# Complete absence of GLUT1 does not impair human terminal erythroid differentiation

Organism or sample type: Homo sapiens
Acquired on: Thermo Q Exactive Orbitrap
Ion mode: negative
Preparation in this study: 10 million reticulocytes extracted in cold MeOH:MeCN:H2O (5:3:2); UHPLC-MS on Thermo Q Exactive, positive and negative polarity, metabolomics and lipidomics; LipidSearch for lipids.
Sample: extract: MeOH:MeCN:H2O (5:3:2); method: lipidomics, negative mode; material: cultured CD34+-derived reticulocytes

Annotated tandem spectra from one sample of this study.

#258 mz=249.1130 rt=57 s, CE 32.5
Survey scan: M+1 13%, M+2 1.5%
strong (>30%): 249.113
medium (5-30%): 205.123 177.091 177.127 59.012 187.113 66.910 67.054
C14H17O4-; most likely C14H18O4 as [M-H]-. No structure assigned.
Chance of each structure for C14H18O4 [M-H]-: CC1=C(C)C2(C)OC1(C)C1(C)C(=O)OC(=O)C21C: 6%; CC1(C)CC2(C)C(=O)OC3OC(=O)C4CCC1C342: 6%; C=C1C(=O)OC2C1CCC1(C)COC(=O)C(C)C21: 4%; CCC12CCC(=O)C(CCC(=O)O)=C1CCC2=O: 3%; not listed: 81%
Annotated peaks: 67.054 C5H7- (loss of C9H10O4); 177.091 C11H13O2- (loss of C3H4O2); 177.127 C12H17O- (loss of C2O3); 187.113 C13H15O- (loss of CH2O3); 205.123 C13H17O2- (loss of CO2); 249.113 C14H17O4- precursor

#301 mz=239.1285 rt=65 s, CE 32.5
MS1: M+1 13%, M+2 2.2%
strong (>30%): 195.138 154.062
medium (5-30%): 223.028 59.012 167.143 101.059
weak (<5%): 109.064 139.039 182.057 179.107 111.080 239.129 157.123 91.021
C13H19O4-; most likely C13H20O4 as [M-H]-. No structure assigned.
Chance of each structure for C13H20O4 [M-H]-: CC(C)CC(=O)C1=C(O)C(CC(C)C)OC1=O: 7%; CC(C)(C)C(=O)C1(O)OC(=O)C=C1C(C)(C)C (in silico): 7%; not listed: 86%
Annotated peaks: 154.062 C8H10O3-•; 167.143 C11H19O- (loss of C2O3); 195.138 C12H19O2- (loss of CO2); 239.129 C13H19O4- precursor

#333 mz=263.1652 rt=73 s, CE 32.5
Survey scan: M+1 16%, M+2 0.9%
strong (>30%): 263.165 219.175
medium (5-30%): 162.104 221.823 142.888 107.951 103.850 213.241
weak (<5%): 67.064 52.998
Ion formula C16H23O3-; adduct and structure open.
Annotated peaks: 162.104 C11H14O-•; 219.175 C15H23O- (loss of CO2); 263.165 C16H23O3- precursor

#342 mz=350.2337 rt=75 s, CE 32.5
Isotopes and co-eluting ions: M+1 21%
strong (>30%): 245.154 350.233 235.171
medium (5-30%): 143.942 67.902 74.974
Ion formula C20H32NO4-; adduct and structure open.
Annotated peaks: 235.171 C15H23O2- (loss of C5H9NO2); 245.154 C16H21O2- (loss of C4H11NO2); 350.233 C20H32NO4- precursor

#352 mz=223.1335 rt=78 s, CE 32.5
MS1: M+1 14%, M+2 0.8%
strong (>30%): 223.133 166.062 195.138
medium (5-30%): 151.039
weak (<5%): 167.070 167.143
C13H19O3-; most likely C13H20O3 as [M-H]-. No structure assigned.
Annotated peaks: 151.039 C8H7O3- (loss of C5H12); 166.062 C9H10O3-•; 167.070 C9H11O3- (loss of C4H8); 195.138 C12H19O2- (loss of CO); 223.133 C13H19O3- precursor

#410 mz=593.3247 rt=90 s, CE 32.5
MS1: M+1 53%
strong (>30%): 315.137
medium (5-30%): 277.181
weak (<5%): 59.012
Unassigned.

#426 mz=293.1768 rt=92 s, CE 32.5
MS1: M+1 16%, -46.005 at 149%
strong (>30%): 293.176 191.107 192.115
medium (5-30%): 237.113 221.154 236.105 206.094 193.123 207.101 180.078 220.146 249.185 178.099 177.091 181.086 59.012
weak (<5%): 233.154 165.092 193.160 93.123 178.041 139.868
Ion formula C17H25O4-; adduct and structure open.
Annotated peaks: 165.092 C10H13O2- (loss of C7H12O2); 177.091 C11H13O2- (loss of C6H12O2); 178.099 C11H14O2-•; 180.078 C10H12O3-•; 181.086 C10H13O3- (loss of C7H12O); 191.107 C12H15O2- (loss of C5H10O2); 192.115 C12H16O2-•; 193.123 C12H17O2- (loss of C5H8O2); 193.160 C13H21O- (loss of C4H4O3); 206.094 C12H14O3-•; 207.101 C12H15O3- (loss of C5H10O); 220.146 C14H20O2-•; 221.154 C14H21O2- (loss of C3H4O2); 233.154 C15H21O2- (loss of C2H4O2); 236.105 C13H16O4-•; 237.113 C13H17O4- (loss of C4H8); 249.185 C16H25O2- (loss of CO2); 293.176 C17H25O4- precursor

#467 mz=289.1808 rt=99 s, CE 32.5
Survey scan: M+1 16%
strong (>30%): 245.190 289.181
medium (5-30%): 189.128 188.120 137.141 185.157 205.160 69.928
C18H25O3-; most likely C18H26O3 as [M-H]-. No structure assigned.
Chance of each structure for C18H26O3 [M-H]-: CC(C)(C)CC1=CC(=CC(=O)O)C=C(CC(C)(C)C)C1=O: 5%; 4-(3,5-ditert-butyl-4-hydroxyphenyl)but-3-enoic acid, CC(C)(C)c1cc(C=CCC(=O)O)cc(C(C)(C)C)c1O: 4%; CCC(C(=O)O)=C1C=C(C(C)(C)C)C(=O)C(C(C)(C)C)=C1: 3%; not listed: 88%
Annotated peaks: 188.120 C13H16O-•; 189.128 C13H17O- (loss of C5H8O2); 205.160 C14H21O- (loss of C4H4O2); 245.190 C17H25O- (loss of CO2); 289.181 C18H25O3- precursor

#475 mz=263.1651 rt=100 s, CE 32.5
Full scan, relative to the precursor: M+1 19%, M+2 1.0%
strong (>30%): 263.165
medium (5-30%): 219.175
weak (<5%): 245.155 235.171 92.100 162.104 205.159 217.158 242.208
Ion formula C16H23O3-; adduct and structure open.
Annotated peaks: 162.104 C11H14O-•; 205.159 C14H21O- (loss of C2H2O2); 219.175 C15H23O- (loss of CO2); 235.171 C15H23O2- (loss of CO); 245.155 C16H21O2- (loss of H2O); 263.165 C16H23O3- precursor

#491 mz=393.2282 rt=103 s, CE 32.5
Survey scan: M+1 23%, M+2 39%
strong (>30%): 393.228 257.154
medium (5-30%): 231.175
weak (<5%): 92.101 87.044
C22H33O6-; most likely C22H34O6 as [M-H]-. No structure assigned. Likely class: Cinnamic acids and derivatives.
Chance of each structure for C22H34O6 [M-H]-: CC(C)(C)c1cc(C=CC(=O)OCC(CO)(CO)CO)cc(C(C)(C)C)c1O (in silico): 22%; not listed: 78%
Annotated peaks: 231.175 C16H23O- (loss of C6H10O5); 257.154 C17H21O2- (loss of C5H12O4); 393.228 C22H33O6- precursor

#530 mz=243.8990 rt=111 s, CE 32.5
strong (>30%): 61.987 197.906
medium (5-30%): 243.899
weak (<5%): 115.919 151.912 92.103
Unassigned.

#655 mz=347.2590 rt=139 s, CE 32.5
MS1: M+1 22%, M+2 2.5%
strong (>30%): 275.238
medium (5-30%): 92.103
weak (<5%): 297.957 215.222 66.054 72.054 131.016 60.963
Ion formula C22H35O3-; adduct and structure open.
Annotated peaks: 275.238 C19H31O- (loss of C3H4O2)

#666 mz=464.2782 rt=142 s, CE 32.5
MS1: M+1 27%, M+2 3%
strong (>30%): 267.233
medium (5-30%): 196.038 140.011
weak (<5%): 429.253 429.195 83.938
Level 3: LPE 17:1 | C22H44NO7P | [M-H]-. The chain is known only by its carbons and double bonds.
Annotated peaks: 140.011 C2H7NO4P-; 196.038 C5H11NO5P-; 267.233 C17H31O2- (loss of C5H12NO5P)

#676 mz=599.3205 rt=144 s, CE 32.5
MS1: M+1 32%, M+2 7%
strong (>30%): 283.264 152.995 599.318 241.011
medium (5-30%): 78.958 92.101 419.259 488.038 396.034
Level 3: LPI 18:0 | C27H53O12P | [M-H]-. The spectrum gives chain length, not branching or attachment site.
Annotated peaks: 152.995 C3H6O5P-; 241.011 C6H10O8P-; 283.264 C18H35O2-; 599.318 C27H52O12P- precursor

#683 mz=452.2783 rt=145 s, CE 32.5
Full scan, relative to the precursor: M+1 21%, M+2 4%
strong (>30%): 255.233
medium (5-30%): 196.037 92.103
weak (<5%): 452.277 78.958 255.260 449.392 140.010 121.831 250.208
LPE 16:0, C21H44NO7P, [M-H]-; lysophosphatidylethanolamine by its class-specific fragments.
Annotated peaks: 196.037 C5H11NO5P-; 255.233 C16H31O2- (loss of C5H12NO5P); 452.277 C21H43NO7P- precursor

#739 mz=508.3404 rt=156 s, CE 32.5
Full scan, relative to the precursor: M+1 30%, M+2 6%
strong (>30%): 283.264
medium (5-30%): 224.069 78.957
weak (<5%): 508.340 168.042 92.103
C25H51NO7P-; most likely C25H52NO7P as [M-H]-. No structure assigned. Likely class: Glycerophospholipids.
Chance of each structure for C25H52NO7P [M-H]-: CCCCCCCCCCCCCCCCCC(=O)OCC(O)COP(=O)(O)OCCN(C)C: 47%; not listed: 53%
Annotated peaks: 224.069 C7H15NO5P-; 283.264 C18H35O2-; 508.340 C25H51NO7P- precursor

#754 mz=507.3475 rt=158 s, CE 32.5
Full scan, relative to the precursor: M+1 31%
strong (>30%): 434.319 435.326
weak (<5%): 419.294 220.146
Tentative composition C33H47O4-.
Annotated peaks: 434.319 C30H42O2-•; 435.326 C30H43O2- (loss of C3H4O2)

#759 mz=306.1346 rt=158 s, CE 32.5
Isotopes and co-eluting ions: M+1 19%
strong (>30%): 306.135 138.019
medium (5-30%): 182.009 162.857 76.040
C16H20NO5-; most likely C16H21NO5 as [M-H]-. No structure assigned. Likely class: Benzene and substituted derivatives.
Annotated peaks: 76.040 C2H6NO2-; 138.019 C6H4NO3- (loss of C10H16O2); 182.009 C7H4NO5- (loss of C9H16); 306.135 C16H20NO5- precursor
